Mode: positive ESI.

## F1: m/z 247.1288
++++ (> 60 %): 86.097 [C5H12N+ loss of C5H7NO5] | +++ (25–60 %): 72.081 [C4H10N+ loss of C6H9NO5] | ++ (5–25 %): 70.066 [C4H8N+ loss of C6H11NO5] 85.029 [C4H5O2+ loss of C6H14N2O3] 130.050 [C5H8NO3+ loss of C5H11NO2] 133.061 [C4H9N2O3+ loss of C6H10O2] 147.077 [C5H11N2O3+ loss of C5H8O2] 148.061 [C5H10NO4+ loss of C5H9NO] | + (≤ 5 %): 84.045 [C4H6NO+ loss of C6H13NO4] 84.081 [C5H10N+ loss of C5H9NO5] 87.100 98.984 175.119 247.128 [precursor]
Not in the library, but it fragments like Leu-Glu (CC(C)CC(N)C(=O)NC(CCC(=O)O)C(=O)O) offset by -14.0157 = -CH2. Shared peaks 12, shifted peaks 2. Likely C10H18N2O5, observed as [M+H]+. Reads as one CH2 fewer (demethylated form or lower homolog). The link is tentative. Retention 0.4 min.

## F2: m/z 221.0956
++++ (> 60 %): 150.059 [C5H12NO2S+ loss of C3H5NO] | +++ (25–60 %): 72.081 [C4H10N+ loss of C4H7NO3S] 104.053 [C4H10NS+ loss of C4H7NO3] 133.032 [C5H9O2S+ loss of C3H8N2O] | ++ (5–25 %): 56.050 [C3H6N+ loss of C5H11NO3S] 70.066 [C4H8N+ loss of C4H9NO3S] 74.060 [C3H8NO+ loss of C5H9NO2S] 86.097 [C5H12N+ loss of C3H5NO3S] 127.087 [C6H11N2O+ loss of C2H6O2S] 130.050 [C5H8NO3+ loss of C3H9NS] 173.092 [C7H13N2O3+ loss of CH4S] 175.088 221.094 [precursor] | + (≤ 5 %): 60.045 [C2H6NO+ loss of C6H11NO2S] 61.011 [C2H5S+ loss of C6H12N2O3] 85.028 87.100 102.055 [C4H8NO2+ loss of C4H9NOS] 136.076 [C8H10NO+ loss of H7NO2S] 158.061 193.003
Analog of Glycyl-dl-methionine (CSCCC(NC(=O)CN)C(=O)O); mass difference +14.0157, +CH2. 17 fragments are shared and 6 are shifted. So [M+H]+ of C8H16N2O3S. Reads as one more CH2 (methylated form or homolog). Treat the relationship as a lead only. Retention 0.4 min.

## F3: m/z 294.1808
++++ (> 60 %): 84.081 [C5H10N+] | +++ (25–60 %): 120.081 [C8H10N+ loss of C7H14N2O3] 129.102 [C6H13N2O+ loss of C9H11NO2] | ++ (5–25 %): 84.045 101.107 [C5H13N2+ loss of C10H11NO3] 130.050 130.086 [C6H12NO2+ loss of C9H12N2O] 136.076 [C8H10NO+ loss of C7H14N2O2] 147.077 147.113 [C6H15N2O2+ loss of C9H9NO] 277.155 [C15H21N2O3+ loss of NH3] 294.182 [precursor] | + (≤ 5 %): 165.055 182.081 247.107
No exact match. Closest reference: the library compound, NCCCCC(NC(=O)Cc1ccccc1)C(=O)O ([M+H]+ 265.1547), shifted by +29.0265 (+CH3N). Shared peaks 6, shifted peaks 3. Likely C15H23N3O3, observed as [M+H]+. The formula is firmer than the structure. Retention 0.4 min.

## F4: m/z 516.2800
++++ (> 60 %): 84.045 [C4H6NO+] 86.097 [C5H12N+] 101.071 [C4H9N2O+] 147.077 [C5H11N2O3+] 257.125 [C10H17N4O4+] | +++ (25–60 %): 70.066 [C4H8N+] 129.066 [C5H9N2O2+] 129.103 [C6H13N2O+] 130.050 [C5H8NO3+] 197.129 [C10H17N2O2+] 240.098 [C10H14N3O4+] 241.082 [C10H13N2O5+] 258.107 | ++ (5–25 %): 83.061 [C4H7N2+] 84.081 [C5H10N+] 110.072 [C5H8N3+] 128.082 [C5H10N3O+] 131.118 [C6H15N2O+] 146.093 [C5H12N3O2+] 175.119 [C6H15N4O2+] 195.075 196.145 [C10H18N3O+] 200.103 [C8H14N3O3+] 211.119 [C9H15N4O2+] 212.104 [C9H14N3O3+] 214.156 [C10H20N3O2+] 223.072 224.140 [C11H18N3O2+] 225.124 [C11H17N2O3+] 239.114 [C10H15N4O3+] 242.150 [C11H20N3O3+] 275.136 [C10H19N4O5+] 352.197 353.181 370.211 498.268 [C21H36N7O7+ loss of H2O]
C21H38N7O8+; most likely C21H37N7O8 as [M+H]+. No structure assigned. Class: Polypeptides. Confidence 0.92. Retention 0.4 min.

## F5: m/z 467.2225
++++ (> 60 %): 467.224 [precursor] | +++ (25–60 %): 70.066 [C4H8N+] 72.081 [C4H10N+] 396.186 [C15H27N5NaO6+ loss of C3H5NO] | ++ (5–25 %): 84.045 [C4H6NO+] 84.081 [C5H10N+] 86.097 [C5H12N+] 110.071 [C5H8N3+] 120.081 [C8H10N+] 129.102 [C6H13N2O+] 136.076 [C8H10NO+] 156.077 [C6H10N3O2+] 191.043 [C7H8N2NaO3+] 208.070 [C7H11N3NaO3+] 235.120 253.131 325.149 [C12H22N4NaO5+ loss of C6H10N2O2] | + (≤ 5 %): 56.050 [C3H6N+] 68.018 85.877 117.865 130.050 [C5H8NO3+] 175.119 [C6H15N4O2+] 201.124 [C9H17N2O3+] 226.080 [C7H13N3NaO4+]
C18H32N6NaO7+; most likely C18H32N6O7 as [M+Na]+. No structure assigned. Class: Carboxylic acids and derivatives. Another ion of the same compound would help confirm this. Confidence 0.90. Retention 0.5 min.

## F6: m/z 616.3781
++++ (> 60 %): 72.081 [C4H10N+] 616.380 [precursor] | +++ (25–60 %): 86.096 [C5H12N+] 117.102 [C5H13N2O+] 175.119 [C6H15N4O2+] 187.144 [C9H19N2O2+] 228.135 [C10H18N3O3+] | ++ (5–25 %): 70.066 [C4H8N+] 84.045 [C4H6NO+] 158.093 [C6H12N3O2+] 211.108 [C10H15N2O3+] 215.140 [C10H19N2O3+] 271.177 [C12H23N4O3+] 311.170 [C13H27O8+] 329.181 [C14H25N4O5+] | + (≤ 5 %): 55.055 60.056 65.996 112.087 [C5H10N3+] 115.087 [C5H11N2O+] 116.070 129.102 156.113 194.081 269.170 372.226 [C16H30N5O5+] 595.434
C26H50N9O8+; most likely C26H49N9O8 as [M+H]+. No structure assigned. Confidence 0.98. Retention 0.5 min.

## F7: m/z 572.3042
++++ (> 60 %): 86.097 [C5H12N+] 242.150 [C11H20N3O3+] | +++ (25–60 %): 70.065 [C4H8N+] 101.071 [C4H9N2O+] 106.050 [C3H8NO3+] 131.118 [C6H15N2O+] | ++ (5–25 %): 72.081 [C4H10N+] 84.045 [C4H6NO+] 129.066 [C5H9N2O2+] 129.102 [C6H13N2O+] 171.113 [C8H15N2O2+] 181.097 [C9H13N2O2+] 203.103 [C8H15N2O4+] 209.092 [C10H13N2O3+] 225.123 [C11H17N2O3+] 239.114 [C10H15N4O3+] 240.098 [C10H14N3O4+] 257.125 [C10H17N4O4+] 313.151 314.133 331.162 [C13H23N4O6+] 370.210 [C16H28N5O5+] | + (≤ 5 %): 84.081 87.056 259.178 353.182
C24H42N7O9+; most likely C24H41N7O9 as [M+H]+. No structure assigned. Class: Polypeptides. Confidence 0.92. Retention 0.5 min.
Ranked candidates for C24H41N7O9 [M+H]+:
- CC(C)CC(N)C(=O)NC(CCC(N)=O)C(=O)NC(CCC(N)=O)C(=O)N1CCCC1C(=O)NC(CO)C(=O)O (in silico) 0.19
- something else 0.81

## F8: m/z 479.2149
++++ (> 60 %): 70.065 [C4H8N+] 233.129 [C13H17N2O2+] | +++ (25–60 %): 136.076 [C8H10NO+] | ++ (5–25 %): 84.081 [C5H10N+] 129.102 [C6H13N2O+] 148.061 [C5H10NO4+] 187.107 [C8H15N2O3+] 207.113 [C11H15N2O2+] 219.098 [C8H15N2O5+] 235.109 [C12H15N2O3+] 261.124 [C14H17N2O3+] 332.161 [C17H22N3O4+ loss of C5H9NO4] 479.220 | + (≤ 5 %): 84.044 [C4H6NO+] 86.097 [C5H12N+] 120.081 [C8H10N+]
C22H31N4O8+; most likely C22H30N4O8 as [M+H]+. No structure assigned. Class: Polypeptides. Confidence 1.00. Retention 0.5 min.
Ranked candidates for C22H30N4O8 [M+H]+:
- CC(NC(=O)C(Cc1ccc(O)cc1)NC(=O)C1CCCN1)C(=O)NC(CCC(=O)O)C(=O)O (in silico) 0.21
- something else 0.79

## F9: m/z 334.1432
++++ (> 60 %): 70.065 [C4H8N+] | ++ (5–25 %): 60.045 [C2H6NO+] 84.081 [C5H10N+] 86.097 [C5H12N+] 129.102 [C6H13N2O+] 150.059 [C5H12NO2S+ loss of C8H12N2O3] 157.097 [C7H13N2O2+ loss of C6H11NO3S] 185.092 [C8H13N2O3+ loss of C5H11NO2S] 237.091 [C8H17N2O4S+ loss of C5H7NO] 334.144 [precursor] | + (≤ 5 %): 72.081
C13H24N3O5S+; most likely C13H23N3O5S as [M+H]+. No structure assigned. Class: Carboxylic acids and derivatives. Confidence 1.00. Retention 0.5 min.
Ranked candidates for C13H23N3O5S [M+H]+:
- Pro-Ser-Met, CSCCC(NC(=O)C(CO)NC(=O)C1CCCN1)C(=O)O 0.43
- something else 0.57

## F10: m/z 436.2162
++++ (> 60 %): 436.217 [precursor] | +++ (25–60 %): 268.127 [C10H19N3NaO4+ loss of C8H12N2O2] 365.180 [C15H26N4NaO5+ loss of C3H5NO] | ++ (5–25 %): 70.065 [C4H8N+] 84.045 [C4H6NO+] 84.081 [C5H10N+] 86.096 [C5H12N+] 110.072 [C5H8N3+] 165.027 [C5H6N2NaO3+] 233.090 [C10H14N2NaO3+] 250.118 | + (≤ 5 %): 72.081 [C4H10N+] 120.081 [C8H10N+] 125.080 129.102 [C6H13N2O+] 145.849 155.043 [C4H8N2NaO3+] 235.070 [C9H12N2NaO4+]
C18H31N5NaO6+; most likely C18H31N5O6 as [M+Na]+. No structure assigned. Class: Polypeptides. Confidence 0.99. Retention 0.6 min.
Ranked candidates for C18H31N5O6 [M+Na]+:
- CC(C)CC(N)C(=O)NC(CC(N)=O)C(=O)N1CCCC1C(=O)NC(C)C(=O)O (in silico) 0.15
- CCC(C)C(N)C(=O)NC(CC(N)=O)C(=O)N1CCCC1C(=O)NC(C)C(=O)O (in silico) 0.06
- something else 0.79

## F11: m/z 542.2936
++++ (> 60 %): 70.065 [C4H8N+] 187.108 [C8H15N2O3+] | +++ (25–60 %): 72.081 [C4H10N+] 143.118 [C7H15N2O+] 171.113 [C8H15N2O2+] | ++ (5–25 %): 140.068 141.066 [C6H9N2O2+] 169.060 169.134 [C9H17N2O+] 186.087 [C7H12N3O3+] 197.129 [C10H17N2O2+] 212.104 [C9H14N3O3+] 242.150 [C11H20N3O3+] 258.146 282.144 301.152 [C12H21N4O5+] 356.195 | + (≤ 5 %): 86.097 87.055 [C3H7N2O+] 129.103 136.061 158.093 [C6H12N3O2+] 169.098 [C8H13N2O2+] 225.089 267.098 311.170 312.154 313.152
C23H40N7O8+; most likely C23H39N7O8 as [M+H]+. No structure assigned. Confidence 0.90. Retention 0.6 min.

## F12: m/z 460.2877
++++ (> 60 %): 347.204 [C13H27N6O5+ loss of C6H11NO] 460.288 [precursor] | +++ (25–60 %): 70.065 [C4H8N+] 175.119 [C6H15N4O2+] | ++ (5–25 %): 72.081 [C4H10N+] 74.060 [C3H8NO+] 84.081 [C5H10N+] 86.097 [C5H12N+] 100.076 [C5H10NO+] 112.087 [C5H10N3+] 115.087 [C5H11N2O+] 127.087 [C6H11N2O+] 129.103 [C6H13N2O+] 145.097 [C6H13N2O2+] 155.082 [C7H11N2O2+] 158.092 [C6H12N3O2+] 173.093 [C7H13N2O3+] 241.130 [C10H17N4O3+] 271.177 [C12H23N4O3+ loss of C7H15N3O3] 313.140 [C14H21N2O6+ loss of C5H17N5] 329.193 [C13H25N6O4+ loss of C6H13NO2] | + (≤ 5 %): 84.045 [C4H6NO+] 110.071 113.071 116.071 [C5H10NO2+] 147.076 [C5H11N2O3+] 180.088 [C7H10N5O+] 200.103 216.135 261.144 268.141 [C11H18N5O3+ loss of C8H20N2O3] 303.177 [C11H23N6O4+ loss of C8H15NO2] 312.164 331.151 348.209 384.419
C19H38N7O6+; most likely C19H37N7O6 as [M+H]+. No structure assigned. Confidence 0.95. Retention 0.6 min.
Ranked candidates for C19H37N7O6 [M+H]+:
- CCC(C)C(NC(=O)C(CCCNC(=N)N)NC(=O)C(NC(=O)C(C)N)C(C)O)C(=O)O (in silico) 0.08
- CC(C)CC(NC(=O)C(CCCNC(=N)N)NC(=O)C(NC(=O)C(C)N)C(C)O)C(=O)O (in silico) 0.07
- something else 0.85

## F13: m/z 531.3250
++++ (> 60 %): 531.325 [precursor] | +++ (25–60 %): 70.066 [C4H8N+] 74.060 [C3H8NO+] 115.087 [C5H11N2O+] 418.241 [C16H32N7O6+ loss of C6H11NO] | ++ (5–25 %): 84.045 [C4H6NO+] 86.097 [C5H12N+] 112.087 [C5H10N3+] 113.071 [C5H9N2O+] 129.102 [C6H13N2O+] 143.082 [C6H11N2O2+] 158.093 [C6H12N3O2+] 173.092 [C7H13N2O3+] 175.119 [C6H15N4O2+] 199.107 [C9H15N2O3+] 216.135 [C9H18N3O3+] 241.130 [C10H17N4O3+] 244.130 [C10H18N3O4+] 259.141 [C10H19N4O4+] 271.176 [C12H23N4O3+] 400.231 [C16H30N7O5+ loss of C6H13NO2] | + (≤ 5 %): 100.050 141.102 [C7H13N2O+] 144.077 [C5H10N3O2+] 145.097 [C6H13N2O2+] 155.082 171.112 [C8H15N2O2+] 198.124 [C9H16N3O2+] 223.119 [C10H15N4O2+] 226.118 [C10H16N3O3+] 228.171 288.156 [C12H22N3O5+] 372.227 374.215 [C14H28N7O5+ loss of C8H15NO2] 383.204 419.243
C22H43N8O7+; most likely C22H42N8O7 as [M+H]+. No structure assigned. Confidence 0.93. Retention 0.6 min.
Ranked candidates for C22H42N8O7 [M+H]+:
- CC(C)CC(NC(=O)C(CCCNC(=N)N)NC(=O)C(NC(=O)C(C)NC(=O)C(C)N)C(C)O)C(=O)O (in silico) 0.08
- CCC(C)C(NC(=O)C(CCCNC(=N)N)NC(=O)C(NC(=O)C(C)NC(=O)C(C)N)C(C)O)C(=O)O (in silico) 0.04
- something else 0.88

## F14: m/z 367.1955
++++ (> 60 %): 70.065 [C4H8N+] 367.196 [precursor] | +++ (25–60 %): 156.077 [C6H10N3O2+] | ++ (5–25 %): 72.081 [C4H10N+] 84.081 [C5H10N+] 86.097 [C5H12N+] 110.071 [C5H8N3+] 129.103 [C6H13N2O+] 136.075 [C8H10NO+] 157.097 [C7H13N2O2+] 182.082 [C9H12NO3+ loss of C6H16N3NaO2] 185.092 [C8H13N2O3+ loss of C7H15N2NaO2] | + (≤ 5 %): 60.045 71.069 74.060 [C3H8NO+] 84.045 120.081 [C8H10N+] 165.055 185.165 255.145 269.113 279.134 296.157
C15H28N4NaO5+; most likely C15H28N4O5 as [M+Na]+. No structure assigned. Another ion of the same compound would help confirm this. Confidence 0.90. Retention 0.6 min.

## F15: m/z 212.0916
++++ (> 60 %): 69.070 [C5H9+ loss of C5H5NO4] 86.097 110.024 [C5H4NO2+ loss of C5H10O2] | +++ (25–60 %): 166.087 [C9H12NO2+ loss of CH2O2] | ++ (5–25 %): 70.065 [C4H8N+ loss of C6H6O4] 72.081 [C4H10N+ loss of C6H4O4] 98.024 [C4H4NO2+ loss of C6H10O2] 124.039 [C6H6NO2+ loss of C4H8O2] 188.926 193.930 | + (≤ 5 %): 73.029 [C3H5O2+ loss of C7H9NO2] 170.915
The ion is C10H14NO4+. Class: Carboxylic acids and derivatives. Confidence 1.00. Retention 0.6 min.

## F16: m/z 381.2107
++++ (> 60 %): 70.065 [C4H8N+] 381.213 [precursor] | +++ (25–60 %): 72.081 [C4H10N+] 86.097 [C5H12N+] | ++ (5–25 %): 65.945 84.081 [C5H10N+] 110.072 [C5H8N3+] 120.081 [C8H10N+] 129.103 [C6H13N2O+] 136.076 [C8H10NO+] 179.049 [C13H7O+] 199.109 [C12H16NaO+ loss of C4H14N4O4] 301.788 309.971 366.335
C16H30N4NaO5+; most likely C16H30N4O5 as [M+Na]+. No structure assigned. Another ion of the same compound would help confirm this. Confidence 0.92. Retention 0.7 min.

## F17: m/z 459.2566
++++ (> 60 %): 89.071 [C3H9N2O+] 242.150 [C11H20N3O3+] 243.134 [C11H19N2O4+] | +++ (25–60 %): 84.045 [C4H6NO+] 86.097 [C5H12N+] 101.071 [C4H9N2O+] 183.076 [C8H11N2O3+] 197.129 [C10H17N2O2+] 200.103 [C8H14N3O3+] 260.161 [C11H22N3O4+ loss of C8H13N3O3] | ++ (5–25 %): 70.066 [C4H8N+] 83.061 [C4H7N2+] 129.066 [C5H9N2O2+] 132.103 [C6H14NO2+] 166.050 [C8H8NO3+] 240.099 [C10H14N3O4+] 242.174 328.161 [C13H22N5O5+ loss of C6H13NO2] 347.205 [C13H27N6O5+ loss of C6H8O2] | + (≤ 5 %): 72.081 [C4H10N+] 74.060 84.081 [C5H10N+] 129.103 [C6H13N2O+] 155.082 196.144 225.123 243.155 298.153
C19H35N6O7+; most likely C19H34N6O7 as [M+H]+. No structure assigned. Class: Polypeptides. Confidence 0.99. Retention 0.7 min.
Ranked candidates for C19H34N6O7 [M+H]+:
- CC(C)CC(NC(=O)C(CCC(N)=O)NC(=O)C(CCC(N)=O)NC(=O)C(C)N)C(=O)O (in silico) 0.15
- CCC(C)C(NC(=O)C(CCC(N)=O)NC(=O)C(CCC(N)=O)NC(=O)C(C)N)C(=O)O (in silico) 0.05
- something else 0.80

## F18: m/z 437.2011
++++ (> 60 %): 70.066 [C4H8N+] 157.097 [C7H13N2O2+] | +++ (25–60 %): 185.092 [C8H13N2O3+] 256.130 [C11H18N3O4+ loss of C9H11NO3] | ++ (5–25 %): 60.045 [C2H6NO+] 84.045 [C4H6NO+] 86.097 [C5H12N+] 141.103 [C7H13N2O+] 169.098 [C8H13N2O2+] 182.082 [C9H12NO3+] 320.124 [C15H18N3O5+ loss of C5H11NO2] 405.197 | + (≤ 5 %): 108.854 129.935
C20H29N4O7+; most likely C20H28N4O7 as [M+H]+. No structure assigned. Confidence 0.98. Retention 0.8 min.
Ranked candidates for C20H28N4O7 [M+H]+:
- CC(NC(=O)C1CCCN1C(=O)C(N)CO)C(=O)NC(Cc1ccc(O)cc1)C(=O)O (in silico) 0.22
- something else 0.78

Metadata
Source: Mus musculus
Instrument: Q Exactive
This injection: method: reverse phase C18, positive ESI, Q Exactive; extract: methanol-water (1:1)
Project: ABX 3D Mouse Plates 1-16
